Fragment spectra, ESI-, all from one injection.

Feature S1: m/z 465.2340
major (20-100%) at m/z 59.0138 [C2H3O2-] 71.0139 [C3H3O2-] 89.0245 [C3H5O3-] 101.0246 [C4H5O3-] 191.0564 405.2132 [C19H33O9- loss of C2H4O2].
minor (0-20%) at m/z 61.9883 73.0295 [C3H5O2-] 85.0296 [C4H5O2-] 113.0246 [C5H5O3-] 119.0351 [C4H7O4-] 125.0246 161.0459 [C6H9O5-] 179.0563 [C6H11O6-] 215.0391 243.1599 [C13H23O4-] 303.1447 406.2160.
-> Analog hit: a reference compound | CC(O)C=CC1(O)C(C)C(O)C(OC2OC(CO)C(O)C(O)C2O)CC1(C)C | [M+HCOO]- | delta +14.0157 | +CH2. Formula C20H36O9, [M+HCOO]-. Likely change: one more CH2 (methylated form or homolog). The scaffold is a hypothesis. Collision energy 27.5.

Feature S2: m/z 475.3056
major (20-100%) at m/z 235.0976 [C13H15O4-] 475.3091 [precursor].
minor (0-20%) at m/z 125.0610 [C7H9O2-] 127.0763 139.0396 151.0401 [C8H7O3-] 217.0873 221.0820 [C12H13O4-] 222.0898 236.1022 249.1132 [C14H17O4-] 265.1439 [C15H21O4-] 293.1393 [C16H21O5-] 333.1714 [C19H25O5-] 375.2183 [C22H31O5-] 376.2259.
-> Likely formula C28H44O6 ([M-H]-, ion C28H43O6-). Collision energy 27.5.

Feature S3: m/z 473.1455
major (20-100%) at m/z 267.0297 310.0847 [C18H14O5-•] 473.1454 [precursor].
minor (0-20%) at m/z 59.0138 [C2H3O2-] 61.9884 211.0403 227.0355 [C13H7O4-] 239.0345 255.0298 268.0334 295.0611 311.0912.
-> Likely formula C24H26O10 ([M-H]-, ion C24H25O10-). Class: Benzopyrans. Collision energy 27.5.

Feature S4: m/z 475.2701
major (20-100%) at m/z 125.0611 [C7H9O2-] 265.1443 [C15H21O4-] 475.2699 [precursor].
minor (0-20%) at m/z 57.0345 [C3H5O-] 68.9983 [C3HO2-] 97.0660 [C6H9O-] 101.0610 [C5H9O2-] 125.0247 [C6H5O3-] 127.0767 [C7H11O2-] 137.0974 [C9H13O-] 139.0404 [C7H7O3-] 219.0670 [C12H11O4-] 235.0973 [C13H15O4-] 293.1393 [C16H21O5-] 303.1602 [C18H23O4-] 351.1814 [C19H27O6-] 389.1971 [C22H29O6- loss of C5H10O] 443.2423.
-> Likely formula C27H40O7 ([M-H]-, ion C27H39O7-). Collision energy 27.5.

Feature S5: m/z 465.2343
major (20-100%) at m/z 59.0138 [C2H3O2-].
minor (0-20%) at m/z 71.0139 [C3H3O2-] 89.0246 [C3H5O3-] 101.0246 [C4H5O3-] 113.0247 [C5H5O3-] 119.0353 [C4H7O4-] 179.0564 [C6H11O6-] 405.2136 [C19H33O9- loss of C2H4O2].
-> Composition C21H37O11-; not identified further. Collision energy 27.5.

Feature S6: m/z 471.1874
major (20-100%) at m/z 59.0138 [C2H3O2-].
minor (0-20%) at m/z 61.9883 71.0138 [C3H3O2-] 89.0245 [C3H5O3-] 101.0245 121.0298 [C7H5O2-] 291.1964.
-> Composition C22H31O11-; not identified further. Collision energy 27.5.

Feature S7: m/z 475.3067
major (20-100%) at m/z 235.0977 [C13H15O4-] 475.3084 [precursor].
minor (0-20%) at m/z 57.0345 [C3H5O-] 99.0817 [C6H11O-] 125.0610 [C7H9O2-] 127.0767 [C7H11O2-] 151.0403 [C8H7O3-] 221.0821 [C12H13O4-] 222.0898 236.1030 249.1132 [C14H17O4-] 305.1757 [C18H25O4-] 319.1917 333.1710 [C19H25O5-] 375.2184 [C22H31O5-] 376.2241 389.1966 [C22H29O6- loss of C6H14] 406.2361.
-> Likely formula C28H44O6 ([M-H]-, ion C28H43O6-). Collision energy 27.5.

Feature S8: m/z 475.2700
major (20-100%) at m/z 443.2438 [C26H35O6- loss of CH4O] 475.2701 [precursor].
minor (0-20%) at m/z 57.0345 [C3H5O-] 97.0660 [C6H9O-] 99.0817 [C6H11O-] 125.0610 [C7H9O2-] 125.0974 [C8H13O-] 205.1236 [C13H17O2-] 207.1027 [C12H15O3-] 235.0975 [C13H15O4-] 275.2009 [C18H27O2-] 293.1396 [C16H21O5-] 341.2125 [C22H29O3-] 357.2434 [C23H33O3-] 375.2173 [C22H31O5-] 399.2545 [C25H35O4- loss of C2H4O3] 444.2475.
-> Likely formula C27H40O7 ([M-H]-, ion C27H39O7-). Collision energy 27.5.

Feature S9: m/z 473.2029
major (20-100%) at m/z 223.0976 [C12H15O4-] 473.2026 [precursor].
minor (0-20%) at m/z 59.0138 [C2H3O2-] 61.9882 71.0139 [C3H3O2-] 89.0244 [C3H5O3-] 101.0245 [C4H5O3-] 125.0610 [C7H9O2-] 139.0405 [C7H7O3-] 179.0714 [C10H11O3-] 193.0871 [C11H13O3-] 222.0901 [C12H14O4-•] 224.1014 226.0848 243.0299 [C13H7O5-] 261.0402 293.1394 [C16H21O5-] 435.0930.
-> Likely formula C22H34O11 ([M-H]-, ion C22H33O11-). Collision energy 27.5.

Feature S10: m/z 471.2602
major (20-100%) at m/z 59.0138 [C2H3O2-] 71.0139 [C3H3O2-] 89.0246 [C3H5O3-] 101.0246 [C4H5O3-] 115.0403 [C5H7O3-] 291.1965 [C18H27O3-] 471.2601 [precursor].
minor (0-20%) at m/z 58.0060 61.9884 85.0297 [C4H5O2-] 113.0247 [C5H5O3-] 119.0352 [C4H7O4-] 175.1493 [C13H19-] 179.0561 [C6H11O6-] 229.1961 [C17H25-] 265.1081 [C14H17O5-] 273.1857 [C18H25O2-] 292.2000.
-> Composition C24H39O9-; not identified further. Collision energy 27.5.

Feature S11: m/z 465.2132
major (20-100%) at m/z 135.0455 [C8H7O2-] 174.0688 [C11H10O2-•] 258.1623 [C17H22O2-•] 259.1692.
minor (0-20%) at m/z 71.0139 [C3H3O2-] 101.0245 136.0540 137.0246 [C7H5O3-] 161.0457 [C6H9O5-] 164.0482 165.0195 [C8H5O4-] 175.0765 [C11H11O2-] 189.0922 [C12H13O2-] 260.1738 284.0900 301.1810 [C19H25O3-] 421.2232 [C23H33O7- loss of CO2] 465.2090 [precursor].
-> Likely formula C24H34O9 ([M-H]-, ion C24H33O9-). Class: Organooxygen compounds. Collision energy 27.5.

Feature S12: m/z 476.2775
major (20-100%) at m/z 279.2329 [C18H31O2-].
minor (0-20%) at m/z 78.9592 [O3P-] 280.2365 333.1708 476.2776 [precursor].
-> Lipid: LPE 18:2 (C23H44NO7P, [M-H]-). Collision energy 27.5.

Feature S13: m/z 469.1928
major (20-100%) at m/z 59.0138 [C2H3O2-].
minor (0-20%) at m/z 71.0139 [C3H3O2-] 73.0295 [C3H5O2-] 85.0296 [C4H5O2-] 101.0246 [C4H5O3-] 113.0247 [C5H5O3-] 161.0458 [C6H9O5-] 195.0666 409.1712 [C17H29O11- loss of C2H4O2].
-> Composition C19H33O13-; not identified further. Class: Fatty Acyls. Collision energy 27.5.

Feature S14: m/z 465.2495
major (20-100%) at m/z 465.2493 [precursor].
minor (0-20%) at m/z 59.0137 [C2H3O2-] 85.0660 [C5H9O-] 87.0452 [C4H7O2-] 111.0454 [C6H7O2-] 139.0767 [C8H11O2-] 183.0665 [C9H11O4-] 192.0797 [C11H12O3-•] 234.0898 [C13H14O4-•] 265.1444 [C15H21O4-] 271.1187 [C13H19O6-] 317.1758 [C19H25O4-] 335.1866 [C19H27O5-] 353.1971 [C19H29O6-] 359.1865 [C21H27O5-] 377.1979 [C21H29O6- loss of C4H8O2] 429.2288 [C25H33O6- loss of 2 H2O] 447.2382 [C25H35O7- loss of H2O].
-> Likely formula C25H38O8 ([M-H]-, ion C25H37O8-). Collision energy 27.5.

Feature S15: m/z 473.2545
major (20-100%) at m/z 222.0898 [C12H14O4-•] 329.1396 [C19H21O5-] 386.1737 [C22H26O6-•] 455.2440 [C27H35O6- loss of H2O] 473.2548 [precursor].
minor (0-20%) at m/z 101.0610 [C5H9O2-] 125.0610 [C7H9O2-] 135.0820 166.0273 [C8H6O4-•] 203.0714 [C12H11O3-] 221.0821 [C12H13O4-] 277.2170 [C18H29O2-] 285.1497 301.1082 301.1448 330.1431 387.1775 456.2472.
-> Likely formula C27H38O7 ([M-H]-, ion C27H37O7-). Collision energy 27.5.

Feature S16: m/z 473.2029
major (20-100%) at m/z 223.0976 [C12H15O4-] 473.2026 [precursor].
minor (0-20%) at m/z 59.0138 [C2H3O2-] 61.9882 71.0139 [C3H3O2-] 89.0244 [C3H5O3-] 101.0245 [C4H5O3-] 125.0610 [C7H9O2-] 139.0405 [C7H7O3-] 179.0714 [C10H11O3-] 193.0871 [C11H13O3-] 222.0901 [C12H14O4-•] 224.1014 226.0848 243.0299 [C13H7O5-] 261.0402 293.1394 [C16H21O5-] 435.0930.
-> Likely formula C22H34O11 ([M-H]-, ion C22H33O11-). Collision energy 27.5.

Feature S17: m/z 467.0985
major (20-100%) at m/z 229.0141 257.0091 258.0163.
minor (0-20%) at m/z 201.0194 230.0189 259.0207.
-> Likely formula C24H20O10 ([M-H]-, ion C24H19O10-). Collision energy 27.5.
Chance of each structure for C24H20O10 [M-H]-: COc1cc(C2Oc3ccc4c(=O)c5c(O)cc(O)cc5oc4c3OC2CO)cc(OC)c1O (13%); none of these (87%)

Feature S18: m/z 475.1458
major (20-100%) at m/z 57.0345 [C3H5O-] 99.0453 [C5H7O2-] 101.0246 [C4H5O3-] 139.0040 153.0196 [C7H5O4-] 154.0275 [C7H6O4-•] 168.0429 [C8H8O4-•] 169.0508 [C8H9O4-] 331.1035 [C14H19O9-] 373.1140 [C16H21O10-].
minor (0-20%) at m/z 70.0193 71.0138 [C3H3O2-] 111.0091 [C5H3O3-] 125.0247 [C6H5O3-] 167.0350 [C8H7O4-] 170.0542 413.1469 [C19H25O10- loss of CH2O3] 475.1477 [precursor].
-> Composition C20H27O13-; not identified further. Collision energy 27.5.

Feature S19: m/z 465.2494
major (20-100%) at m/z 111.0454 [C6H7O2-] 351.1812 [C19H27O6-].
minor (0-20%) at m/z 57.0345 [C3H5O-] 85.0660 [C5H9O-] 93.0346 [C6H5O-] 137.0247 [C7H5O3-] 139.0767 [C8H11O2-] 165.0195 [C8H5O4-] 191.0715 [C11H11O3-] 194.0585 209.1183 [C12H17O3-] 309.2073 [C18H29O4-] 352.1848 379.1761 [C20H27O7- loss of C5H10O] 403.2495 [C24H35O5- loss of CH2O3] 447.2393 [C25H35O7- loss of H2O] 448.2459 465.2459 [precursor].
-> Best ion formula, uncertain: C25H37O8-. Collision energy 27.5.

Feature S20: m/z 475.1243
major (20-100%) at m/z 59.0138 [C2H3O2-] 88.9881 [C2HO4-].
minor (0-20%) at m/z 60.9931 [CHO3-] 61.9883 71.0138 [C3H3O2-] 89.0246 101.0245 [C4H5O3-] 161.0457 299.0209 415.2339.
-> Best ion formula, uncertain: C23H23O11-. Collision energy 27.5.

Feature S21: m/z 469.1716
major (20-100%) at m/z 57.0345 [C3H5O-] 99.0453 [C5H7O2-] 148.0533 [C9H8O2-•] 163.0767 [C10H11O2-].
minor (0-20%) at m/z 59.0138 [C2H3O2-] 71.0139 [C3H3O2-] 101.0246 [C4H5O3-] 125.0247 [C6H5O3-] 149.0565 161.0459 164.0801.
-> Likely formula C22H30O11 ([M-H]-, ion C22H29O11-). Class: Saccharolipids. Collision energy 27.5.
Chance of each structure for C22H30O11 [M-H]-: C=CCc1ccc(OC2OC(COC(=O)CC(C)(O)CC(=O)O)C(O)C(O)C2O)c(OC)c1 (in silico) (15%); none of these (85%)

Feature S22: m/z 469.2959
major (20-100%) at m/z 357.1707 [C21H25O5-] 469.2961 [precursor].
minor (0-20%) at m/z 180.0432 193.0508 [C10H9O4-] 205.0509 [C11H9O4-] 206.0580 219.0667 [C12H11O4-] 231.0664 [C13H11O4-] 261.1130 [C15H17O4-] 273.1132 [C16H17O4-] 287.1282 [C17H19O4-] 299.1290 [C18H19O4-] 329.1758 [C20H25O4-] 332.1636 343.1915 [C21H27O4-] 345.1710 [C20H25O5-] 358.1741 385.2021 [C23H29O5- loss of C6H12].
-> Likely formula C29H42O5 ([M-H]-, ion C29H41O5-). Collision energy 27.5.

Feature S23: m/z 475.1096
major (20-100%) at m/z 138.0324 [C7H6O3-•] 182.0223 [C8H6O5-•] 197.0456 [C9H9O5-] 359.0986 [C15H19O10-].
minor (0-20%) at m/z 57.0345 71.0138 [C3H3O2-] 115.0039 [C4H3O4-] 123.0090 123.0454 [C7H7O2-] 151.0402 [C8H7O3-] 153.0559 [C8H9O3-] 166.9987 169.0508 [C8H9O4-] 198.0491 331.1033 [C14H19O9-].
-> Likely formula C19H24O14 ([M-H]-, ion C19H23O14-). Collision energy 27.5.
Chance of each structure for C19H24O14 [M-H]-: COc1cc(C(=O)OC(CC(=O)O)C(=O)O)cc(OC)c1OC1OC(CO)C(O)C(O)C1O (in silico) (15%); none of these (85%)

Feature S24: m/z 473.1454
major (20-100%) at m/z 267.0297 310.0846 [C18H14O5-•] 311.0921 [C18H15O5-] 473.1453 [precursor].
minor (0-20%) at m/z 59.0138 [C2H3O2-] 211.0404 227.0352 [C13H7O4-] 239.0349 251.1653 255.0298 256.0366 268.0333 288.0276 295.0616 312.0958.
-> Likely formula C24H26O10 ([M-H]-, ion C24H25O10-). Class: Benzopyrans. Collision energy 27.5.

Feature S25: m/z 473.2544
major (20-100%) at m/z 191.1079 [C12H15O2-] 209.1184 [C12H17O3-] 253.1081 [C13H17O5-].
minor (0-20%) at m/z 57.0345 [C3H5O-] 85.0296 [C4H5O2-] 101.0610 [C5H9O2-] 135.0817 [C9H11O-] 139.0767 [C8H11O2-] 153.0924 [C9H13O2-] 163.1131 [C11H15O-] 165.1285 181.1235 [C11H17O2-] 237.1498 [C14H21O3-] 254.1109 361.2023 [C21H29O5-] 389.1969 [C22H29O6- loss of C5H8O] 391.2130 [C22H31O6- loss of C5H6O] 473.2549 [precursor].
-> Likely formula C27H38O7 ([M-H]-, ion C27H37O7-). Collision energy 27.5.

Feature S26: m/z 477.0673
major (20-100%) at m/z 301.0353 [C15H9O7-].
minor (0-20%) at m/z 107.0140 121.0297 [C7H5O2-] 151.0039 178.9987 302.0384 477.0673 [precursor].
-> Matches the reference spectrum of Quercetin-3-O-glucuronide. Formula C21H18O13, ion [M-H]-, structure c1cc(-c2oc3cc(O)cc(O)c3c(=O)c2OC2OC(C(=O)O)C(O)C(O)C2O)cc(O)c1O. Stereochemistry is not determined. (Phenylpropanoids and polyketides > Flavonoids). Collision energy 27.5.

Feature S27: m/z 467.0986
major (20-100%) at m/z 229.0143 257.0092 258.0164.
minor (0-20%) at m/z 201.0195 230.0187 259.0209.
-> Likely formula C24H20O10 ([M-H]-, ion C24H19O10-). Collision energy 27.5.
Chance of each structure for C24H20O10 [M-H]-: COc1cc(C2Oc3ccc4c(=O)c5c(O)cc(O)cc5oc4c3OC2CO)cc(OC)c1O (13%); none of these (87%)

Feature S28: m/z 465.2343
major (20-100%) at m/z 59.0138 [C2H3O2-].
minor (0-20%) at m/z 71.0139 [C3H3O2-] 89.0246 [C3H5O3-] 101.0246 [C4H5O3-] 113.0247 119.0353 [C4H7O4-] 179.0564 [C6H11O6-] 191.0560 405.2131 [C19H33O9- loss of C2H4O2].
-> Composition C21H37O11-; not identified further. Collision energy 27.5.

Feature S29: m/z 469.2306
major (20-100%) at m/z 59.0138 [C2H3O2-] 71.0139 [C3H3O2-] 101.0246 [C4H5O3-] 131.0353 [C5H7O4-] 277.1658 [C13H25O6-] 409.2083 [C18H33O10- loss of C2H4O2].
minor (0-20%) at m/z 61.9884 73.0295 [C3H5O2-] 78.9591 83.0140 [C4H3O2-] 85.0297 [C4H5O2-] 113.0247 [C5H5O3-] 161.0458 [C6H9O5-] 255.0302 278.1695 284.0327 285.0404 431.0983.
-> Composition C20H37O12-; not identified further. Class: Fatty Acyls. Collision energy 27.5.

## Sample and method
Study organism: Hypericum longistylum
Instrument: Q Exactive
Data set: Reference metabolome of Hypericum longistylum, several tissues, redundant spectra removed
